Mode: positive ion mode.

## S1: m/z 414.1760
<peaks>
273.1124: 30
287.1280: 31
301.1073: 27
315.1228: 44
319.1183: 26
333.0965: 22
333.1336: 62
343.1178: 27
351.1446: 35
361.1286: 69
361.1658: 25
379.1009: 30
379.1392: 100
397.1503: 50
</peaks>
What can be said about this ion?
Ion C19H28NO9+, likely [M+NH4]+ of C19H24O9; structure open. (p = 0.98). tR 4.1 min.
Fragment ions: 273.1124: C16H17O4+ | 287.1280: C17H19O4+ | 301.1073: C17H17O5+ | 315.1228: C18H19O5+ | 319.1183: C17H19O6+ | 333.0965: C17H17O7+ | 333.1336: C18H21O6+ | 343.1178: C19H19O6+ | 351.1446: C18H23O7+ | 361.1286: C19H21O7+ | 379.1392: C19H23O8+ | 397.1503: C19H25O9+

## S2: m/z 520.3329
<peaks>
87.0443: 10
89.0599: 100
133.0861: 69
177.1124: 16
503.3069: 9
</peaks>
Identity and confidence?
Level 2: undecaethylene glycol | C22H46O12 | [M+NH4]+ | C(CO)OCCOCCOCCOCCOCCOCCOCCOCCOCCOCCO. tR 4.0 min.
Fragment ions: 87.0443: C4H7O2+ | 89.0599: C4H9O2+ (piece *CCOCCO) | 177.1124: C8H17O4+ (piece *CCOCCOCCOCCO) | 503.3069: C22H47O12+

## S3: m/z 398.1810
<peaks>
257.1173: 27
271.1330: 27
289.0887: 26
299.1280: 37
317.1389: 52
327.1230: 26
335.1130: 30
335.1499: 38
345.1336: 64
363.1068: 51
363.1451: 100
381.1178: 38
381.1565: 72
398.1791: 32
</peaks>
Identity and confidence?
Ion C19H28NO8+, likely [M+NH4]+ of C19H24O8; structure open. (p = 0.97). tR 4.1 min.
Fragment ions: 257.1173: C16H17O3+ | 271.1330: C17H19O3+ | 299.1280: C18H19O4+ | 317.1389: C18H21O5+ | 327.1230: C19H19O5+ | 335.1130: C17H19O7+ | 335.1499: C18H23O6+ | 345.1336: C19H21O6+ | 363.1451: C19H23O7+ | 398.1791: C19H28NO8+ precursor

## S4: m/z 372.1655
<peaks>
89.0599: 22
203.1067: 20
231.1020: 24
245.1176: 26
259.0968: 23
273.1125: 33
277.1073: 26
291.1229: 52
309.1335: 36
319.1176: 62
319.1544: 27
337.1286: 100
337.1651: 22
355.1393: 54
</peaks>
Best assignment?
Ion C17H26NO8+, likely [M+NH4]+ of C17H22O8; structure open. (p = 0.98). tR 4.0 min.
Fragment ions: 89.0599: C4H9O2+ | 203.1067: C13H15O2+ | 231.1020: C14H15O3+ | 245.1176: C15H17O3+ | 259.0968: C15H15O4+ | 273.1125: C16H17O4+ | 277.1073: C15H17O5+ | 291.1229: C16H19O5+ | 309.1335: C16H21O6+ | 319.1176: C17H19O6+ | 337.1286: C17H21O7+ | 355.1393: C17H23O8+

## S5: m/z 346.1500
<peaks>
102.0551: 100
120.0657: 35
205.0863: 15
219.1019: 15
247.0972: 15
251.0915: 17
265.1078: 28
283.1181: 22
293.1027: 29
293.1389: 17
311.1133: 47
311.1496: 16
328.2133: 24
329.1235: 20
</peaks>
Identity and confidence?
Ion formula C15H24NO8+; adduct and structure open. (p = 1.00). tR 4.0 min.
Fragment ions: 205.0863: C12H13O3+ | 219.1019: C13H15O3+ | 247.0972: C14H15O4+ | 251.0915: C13H15O5+ | 265.1078: C14H17O5+ | 283.1181: C14H19O6+ | 293.1027: C15H17O6+ | 311.1133: C15H19O7+ | 329.1235: C15H21O8+

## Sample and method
Source given for the study: Ocean Environmental Samples
Mass spectrometer: Q Exactive
Study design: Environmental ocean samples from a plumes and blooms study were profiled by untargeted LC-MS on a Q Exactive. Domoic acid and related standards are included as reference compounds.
This injection: method: Q Exactive LC-MS
Study: 220420 PlumesBlooms EnvMetabOrbi
